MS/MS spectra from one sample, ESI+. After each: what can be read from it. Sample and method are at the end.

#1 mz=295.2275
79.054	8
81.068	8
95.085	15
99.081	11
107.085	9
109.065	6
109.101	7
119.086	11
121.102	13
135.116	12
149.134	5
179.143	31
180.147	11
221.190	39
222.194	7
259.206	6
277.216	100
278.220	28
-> Composition C18H31O3+; not identified further. May be an in-source fragment. tR 6.1 min.
Fragment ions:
  m/z 277.216 C18H29O2+
  m/z 259.206 C18H27O+
  m/z 221.190 C15H25O+
  m/z 179.143 C12H19O+
  m/z 135.116 C10H15+
  m/z 121.102 C9H13+
  m/z 119.086 C9H11+
  m/z 109.101 C8H13+
  m/z 109.065 C7H9O+
  m/z 107.085 C8H11+
  m/z 99.081 C6H11O+
  m/z 95.085 C7H11+
  m/z 79.054 C6H7+

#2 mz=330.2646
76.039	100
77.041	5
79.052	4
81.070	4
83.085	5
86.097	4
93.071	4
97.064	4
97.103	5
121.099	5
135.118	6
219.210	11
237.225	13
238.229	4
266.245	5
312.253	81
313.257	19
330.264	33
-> [M+H]+ of 3-hydroxyhexadecanoyl glycine (C18H35NO4); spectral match. CCCCCCCCCCCCCC(O)CC(=O)NCC(=O)O The spectrum does not place double bonds or branches. Compound class: Carboxylic acids and derivatives. tR 6.1 min.
Fragment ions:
  m/z 330.264 C18H36NO4+ (precursor)
  m/z 312.253 C18H34NO3+
  m/z 93.071 C7H9+
  m/z 83.085 C6H11+
  m/z 81.070 C6H9+
  m/z 76.039 C2H6NO2+

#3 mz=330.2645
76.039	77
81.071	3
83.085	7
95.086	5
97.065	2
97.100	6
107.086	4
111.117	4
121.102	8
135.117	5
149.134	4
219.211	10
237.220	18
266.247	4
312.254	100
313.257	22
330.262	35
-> Putatively 3-hydroxyhexadecanoyl glycine (C18H35NO4, [M+H]+): CCCCCCCCCCCCCC(O)CC(=O)NCC(=O)O Branching and double-bond position are not determined by this spectrum. Compound class: Carboxylic acids and derivatives. tR 6.1 min.
Fragment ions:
  m/z 330.262 C18H36NO4+ (precursor)
  m/z 312.254 C18H34NO3+
  m/z 219.211 C16H27+
  m/z 135.117 C10H15+
  m/z 111.117 C8H15+
  m/z 107.086 C8H11+
  m/z 97.100 C7H13+
  m/z 97.065 C6H9O+
  m/z 95.086 C7H11+
  m/z 83.085 C6H11+
  m/z 76.039 C2H6NO2+

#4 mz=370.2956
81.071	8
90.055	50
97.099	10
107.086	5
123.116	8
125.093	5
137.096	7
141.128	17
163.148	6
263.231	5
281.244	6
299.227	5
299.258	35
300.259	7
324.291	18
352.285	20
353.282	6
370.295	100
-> Composition C21H40NO4+; not identified further. tR 6.2 min.
Fragment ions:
  m/z 370.295 C21H40NO4+ (precursor)
  m/z 352.285 C21H38NO3+
  m/z 324.291 C20H38NO2+
  m/z 299.258 C18H35O3+
  m/z 163.148 C12H19+
  m/z 141.128 C9H17O+
  m/z 137.096 C9H13O+
  m/z 107.086 C8H11+
  m/z 90.055 C3H8NO2+

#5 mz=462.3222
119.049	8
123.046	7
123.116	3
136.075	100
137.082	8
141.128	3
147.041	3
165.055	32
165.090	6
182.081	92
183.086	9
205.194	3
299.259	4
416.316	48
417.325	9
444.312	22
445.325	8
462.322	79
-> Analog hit: 3-hydroxyhexadecanoyl tyrosine | CCCCCCCCCCCCCC(O)CC(=O)NC(Cc1ccc(O)cc1)C(=O)O | [M+H]+ | delta +26.0157 | +C2H2. Ion C27H44NO5+, neutral C27H43NO5. The scaffold is a hypothesis. tR 6.2 min.
Fragment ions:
  m/z 462.322 C27H44NO5+ (precursor)
  m/z 444.312 C27H42NO4+
  m/z 416.316 C26H42NO3+
  m/z 182.081 C9H12NO3+
  m/z 165.055 C9H9O3+
  m/z 136.075 C8H10NO+
  m/z 119.049 C8H7O+

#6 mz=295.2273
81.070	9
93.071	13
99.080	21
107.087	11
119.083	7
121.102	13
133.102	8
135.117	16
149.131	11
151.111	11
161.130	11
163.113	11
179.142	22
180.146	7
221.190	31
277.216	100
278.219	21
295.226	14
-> Composition C18H31O3+; not identified further. tR 6.1 min.
Fragment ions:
  m/z 295.226 C18H31O3+ (precursor)
  m/z 277.216 C18H29O2+
  m/z 221.190 C15H25O+
  m/z 151.111 C10H15O+
  m/z 135.117 C10H15+
  m/z 133.102 C10H13+
  m/z 121.102 C9H13+
  m/z 99.080 C6H11O+
  m/z 93.071 C7H9+
  m/z 81.070 C6H9+

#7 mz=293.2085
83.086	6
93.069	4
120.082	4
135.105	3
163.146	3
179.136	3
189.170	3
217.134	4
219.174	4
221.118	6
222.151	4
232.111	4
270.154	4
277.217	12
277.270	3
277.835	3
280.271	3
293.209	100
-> Unassigned. tR 6.1 min.

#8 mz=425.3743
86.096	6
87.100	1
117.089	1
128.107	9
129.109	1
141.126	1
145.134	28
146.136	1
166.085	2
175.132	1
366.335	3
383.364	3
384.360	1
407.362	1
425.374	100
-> Likely formula C25H48N2O3 ([M+H]+, ion C25H49N2O3+). tR 6.2 min.
Fragment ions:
  m/z 425.374 C25H49N2O3+ (precursor)
  m/z 383.364 C23H47N2O2+
  m/z 145.134 C7H17N2O+
  m/z 128.107 C7H14NO+
  m/z 86.096 C5H12N+

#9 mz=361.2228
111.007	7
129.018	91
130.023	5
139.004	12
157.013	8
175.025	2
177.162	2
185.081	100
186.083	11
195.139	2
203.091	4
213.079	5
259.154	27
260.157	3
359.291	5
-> [M+H]+ of Tributyl citrate (C18H32O7); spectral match. OC(CC(=O)OCCCC)(CC(=O)OCCCC)C(=O)OCCCC. Compound class: Organic acids and derivatives / Carboxylic acids and derivatives. tR 6.3 min.
Fragment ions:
  m/z 259.154 C13H23O5+
  m/z 185.081 C9H13O4+
  m/z 157.013 C6H5O5+
  m/z 129.018 C5H5O4+

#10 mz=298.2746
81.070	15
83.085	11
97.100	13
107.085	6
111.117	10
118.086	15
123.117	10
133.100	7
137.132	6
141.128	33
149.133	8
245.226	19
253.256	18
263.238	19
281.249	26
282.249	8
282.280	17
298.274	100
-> Composition C18H36NO2+; not identified further. tR 6.2 min.
Fragment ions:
  m/z 298.274 C18H36NO2+ (precursor)
  m/z 281.249 C18H33O2+
  m/z 263.238 C18H31O+
  m/z 245.226 C18H29+
  m/z 149.133 C11H17+
  m/z 141.128 C9H17O+
  m/z 137.132 C10H17+
  m/z 133.100 C10H13+
  m/z 123.117 C9H15+
  m/z 118.086 C5H12NO2+
  m/z 111.117 C8H15+
  m/z 107.085 C8H11+
  m/z 83.085 C6H11+
  m/z 81.070 C6H9+

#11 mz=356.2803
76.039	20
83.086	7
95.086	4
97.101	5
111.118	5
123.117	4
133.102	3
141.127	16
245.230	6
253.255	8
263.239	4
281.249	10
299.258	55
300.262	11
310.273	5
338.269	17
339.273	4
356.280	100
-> Likely formula C20H37NO4 ([M+H]+, ion C20H38NO4+). Class: Carboxylic acids and derivatives. tR 6.0 min.
Fragment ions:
  m/z 356.280 C20H38NO4+ (precursor)
  m/z 338.269 C20H36NO3+
  m/z 310.273 C19H36NO2+
  m/z 299.258 C18H35O3+
  m/z 141.127 C9H17O+
  m/z 133.102 C10H13+
  m/z 123.117 C9H15+
  m/z 97.101 C7H13+
  m/z 95.086 C7H11+
  m/z 83.086 C6H11+
  m/z 76.039 C2H6NO2+
Candidates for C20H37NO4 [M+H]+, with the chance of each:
  CCCCCCCCC(=O)CCCCCCCCC(=O)NCC(=O)O (in silico) 8%
  2-(18-oxooctadecanoylamino)acetic acid, O=CCCCCCCCCCCCCCCCCC(=O)NCC(=O)O 3%
  none of these 89%

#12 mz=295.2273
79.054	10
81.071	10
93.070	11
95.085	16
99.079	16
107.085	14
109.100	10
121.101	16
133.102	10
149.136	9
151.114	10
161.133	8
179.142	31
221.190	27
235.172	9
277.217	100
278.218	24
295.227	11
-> Composition C18H31O3+; not identified further. May be an in-source fragment. tR 6.1 min.
Fragment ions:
  m/z 295.227 C18H31O3+ (precursor)
  m/z 277.217 C18H29O2+
  m/z 221.190 C15H25O+
  m/z 161.133 C12H17+
  m/z 133.102 C10H13+
  m/z 121.101 C9H13+
  m/z 107.085 C8H11+
  m/z 95.085 C7H11+
  m/z 93.070 C7H9+
  m/z 81.071 C6H9+
  m/z 79.054 C6H7+

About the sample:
Organism or sample type: Homo sapiens
MS platform: maXis impact HD
Method: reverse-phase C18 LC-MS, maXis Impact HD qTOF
Material: stool (fecal swab)
Extract: 90% ethanol-water
Title: American Gut Phase 1 - Metabolomics
Repository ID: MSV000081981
